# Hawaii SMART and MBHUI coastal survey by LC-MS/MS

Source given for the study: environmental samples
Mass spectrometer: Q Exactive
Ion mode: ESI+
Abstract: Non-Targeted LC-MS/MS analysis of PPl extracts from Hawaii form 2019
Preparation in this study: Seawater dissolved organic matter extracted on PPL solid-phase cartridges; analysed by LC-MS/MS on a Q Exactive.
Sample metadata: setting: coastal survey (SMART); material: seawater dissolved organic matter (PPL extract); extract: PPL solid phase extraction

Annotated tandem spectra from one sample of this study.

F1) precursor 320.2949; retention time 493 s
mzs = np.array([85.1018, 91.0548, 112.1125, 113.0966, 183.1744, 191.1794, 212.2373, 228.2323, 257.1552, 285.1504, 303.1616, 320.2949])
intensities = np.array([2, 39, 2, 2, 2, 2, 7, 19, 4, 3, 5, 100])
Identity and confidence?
Ion formula C21H38NO+; adduct and structure open.
Fragment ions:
  320.2949 precursor
  228.2323 C14H30NO+ (loss of C7H8)
  212.2373 C14H30N+
  191.1794 C14H23+
  183.1744 C12H23O+
  113.0966 C7H13O+
  112.1125 C7H14N+
  91.0548 C7H7+
  85.1018 C6H13+

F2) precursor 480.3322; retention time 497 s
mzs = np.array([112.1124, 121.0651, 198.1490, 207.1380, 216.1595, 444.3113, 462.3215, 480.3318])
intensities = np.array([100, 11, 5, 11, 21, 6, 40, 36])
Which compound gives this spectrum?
Ion formula C27H46NO6+; adduct and structure open. Class: Steroids and steroid derivatives.
Fragment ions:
  480.3318 precursor
  462.3215 C27H44NO5+ (loss of H2O)
  444.3113 C27H42NO4+ (loss of 2 H2O)
  216.1595 C11H22NO3+
  207.1380 C13H19O2+
  198.1490 C11H20NO2+
  121.0651 C8H9O+
  112.1124 C7H14N+

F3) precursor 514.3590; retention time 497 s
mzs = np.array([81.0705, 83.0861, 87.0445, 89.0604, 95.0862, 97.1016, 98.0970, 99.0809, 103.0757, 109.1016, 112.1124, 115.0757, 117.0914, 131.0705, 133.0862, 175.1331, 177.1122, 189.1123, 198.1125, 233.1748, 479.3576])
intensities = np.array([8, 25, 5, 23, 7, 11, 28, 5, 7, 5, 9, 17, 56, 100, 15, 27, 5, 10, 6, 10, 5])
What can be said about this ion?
Ion formula C24H52NO10+; adduct and structure open.
Fragment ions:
  233.1748 C12H25O4+
  198.1125 C10H16NO3+
  189.1123 C9H17O4+
  177.1122 C8H17O4+
  175.1331 C9H19O3+
  133.0862 C6H13O3+
  131.0705 C6H11O3+
  117.0914 C6H13O2+
  115.0757 C6H11O2+
  109.1016 C8H13+
  103.0757 C5H11O2+
  99.0809 C6H11O+
  97.1016 C7H13+
  95.0862 C7H11+
  89.0604 C4H9O2+
  87.0445 C4H7O2+
  83.0861 C6H11+
  81.0705 C6H9+

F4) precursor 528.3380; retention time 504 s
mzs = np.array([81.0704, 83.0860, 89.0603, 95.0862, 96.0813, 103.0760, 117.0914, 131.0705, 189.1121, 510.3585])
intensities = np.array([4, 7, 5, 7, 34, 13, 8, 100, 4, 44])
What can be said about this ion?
Ion formula C24H50NO11+; adduct and structure open.
Fragment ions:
  189.1121 C9H17O4+
  131.0705 C6H11O3+
  117.0914 C6H13O2+
  103.0760 C5H11O2+
  95.0862 C7H11+
  89.0603 C4H9O2+
  83.0860 C6H11+
  81.0704 C6H9+

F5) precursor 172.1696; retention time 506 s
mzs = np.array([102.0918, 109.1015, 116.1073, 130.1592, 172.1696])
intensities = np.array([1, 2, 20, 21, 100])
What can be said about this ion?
Likely formula C10H21NO ([M+H]+, ion C10H22NO+). Class: Carboxylic acids and derivatives.
Fragment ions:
  172.1696 precursor
  130.1592 C8H20N+ (loss of C2H2O)
  116.1073 C6H14NO+ (loss of C4H8)
  109.1015 C8H13+ (loss of C2H9NO)
  102.0918 C5H12NO+ (loss of C5H10)
Possible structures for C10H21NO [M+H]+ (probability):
  N,N-Dibutylacetamide, CCCCN(CCCC)C(C)=O, p=0.17
  other, p=0.83

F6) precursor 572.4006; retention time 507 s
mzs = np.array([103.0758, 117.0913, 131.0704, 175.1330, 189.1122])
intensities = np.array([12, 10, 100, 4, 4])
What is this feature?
Likely formula C27H54O11 ([M+NH4]+, ion C27H58NO11+).
Fragment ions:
  189.1122 C9H17O4+
  175.1330 C9H19O3+
  131.0704 C6H11O3+
  117.0913 C6H13O2+
  103.0758 C5H11O2+
Possible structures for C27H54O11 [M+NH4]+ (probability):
  CC(O)COC(C)COC(C)COC(C)COC(C)COC(C)COC(C)COC(C)COC(C)C(=O)O (in silico), p=0.21
  CC(O)COC(C)COC(C)COC(C)C(=O)OC(C)COC(C)COC(C)COC(C)COC(C)CO, p=0.06
  CC(O)COC(C)COC(C)COC(C)COC(C)COC(C)COC(C)COC(C)COCCC(=O)O, p=0.04
  other, p=0.69

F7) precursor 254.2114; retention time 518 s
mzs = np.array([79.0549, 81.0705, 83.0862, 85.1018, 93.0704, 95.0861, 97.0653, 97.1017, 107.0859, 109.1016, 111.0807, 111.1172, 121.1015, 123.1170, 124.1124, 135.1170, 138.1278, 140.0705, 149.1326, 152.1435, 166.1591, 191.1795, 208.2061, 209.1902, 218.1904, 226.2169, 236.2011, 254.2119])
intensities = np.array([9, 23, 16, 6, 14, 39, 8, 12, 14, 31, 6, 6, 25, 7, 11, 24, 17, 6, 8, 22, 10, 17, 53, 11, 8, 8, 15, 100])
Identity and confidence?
Ion formula C15H28NO2+; adduct and structure open.
Fragment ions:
  254.2119 precursor
  236.2011 C15H26NO+ (loss of H2O)
  226.2169 C14H28NO+ (loss of CO)
  218.1904 C15H24N+ (loss of 2 H2O)
  209.1902 C14H25O+ (loss of CH3NO)
  208.2061 C14H26N+ (loss of CH2O2)
  191.1795 C14H23+ (loss of CH5NO2)
  166.1591 C11H20N+ (loss of C4H8O2)
  152.1435 C10H18N+
  149.1326 C11H17+
  140.0705 C7H10NO2+
  138.1278 C9H16N+
  135.1170 C10H15+
  124.1124 C8H14N+
  123.1170 C9H15+
  121.1015 C9H13+
  111.1172 C8H15+
  111.0807 C7H11O+
  109.1016 C8H13+
  107.0859 C8H11+
  97.1017 C7H13+
  97.0653 C6H9O+
  95.0861 C7H11+
  93.0704 C7H9+
  85.1018 C6H13+
  83.0862 C6H11+
  81.0705 C6H9+
  79.0549 C6H7+

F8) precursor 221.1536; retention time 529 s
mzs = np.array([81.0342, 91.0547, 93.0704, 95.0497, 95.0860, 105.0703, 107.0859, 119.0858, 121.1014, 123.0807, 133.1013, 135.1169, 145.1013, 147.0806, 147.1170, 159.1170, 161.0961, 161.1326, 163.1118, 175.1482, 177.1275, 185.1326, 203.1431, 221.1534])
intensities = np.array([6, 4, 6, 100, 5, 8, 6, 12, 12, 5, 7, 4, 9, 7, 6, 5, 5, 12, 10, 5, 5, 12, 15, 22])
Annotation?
Ion formula C14H21O2+; adduct and structure open.
Fragment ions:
  221.1534 precursor
  203.1431 C14H19O+ (loss of H2O)
  185.1326 C14H17+ (loss of 2 H2O)
  177.1275 C12H17O+ (loss of C2H4O)
  175.1482 C13H19+ (loss of CH2O2)
  163.1118 C11H15O+ (loss of C3H6O)
  161.1326 C12H17+ (loss of C2H4O2)
  161.0961 C11H13O+ (loss of C3H8O)
  159.1170 C12H15+ (loss of C2H6O2)
  147.1170 C11H15+ (loss of C3H6O2)
  147.0806 C10H11O+ (loss of C4H10O)
  145.1013 C11H13+ (loss of C3H8O2)
  135.1169 C10H15+ (loss of C4H6O2)
  133.1013 C10H13+ (loss of C4H8O2)
  123.0807 C8H11O+ (loss of C6H10O)
  121.1014 C9H13+
  119.0858 C9H11+
  107.0859 C8H11+
  105.0703 C8H9+
  95.0860 C7H11+
  95.0497 C6H7O+
  93.0704 C7H9+
  91.0547 C7H7+
  81.0342 C5H5O+
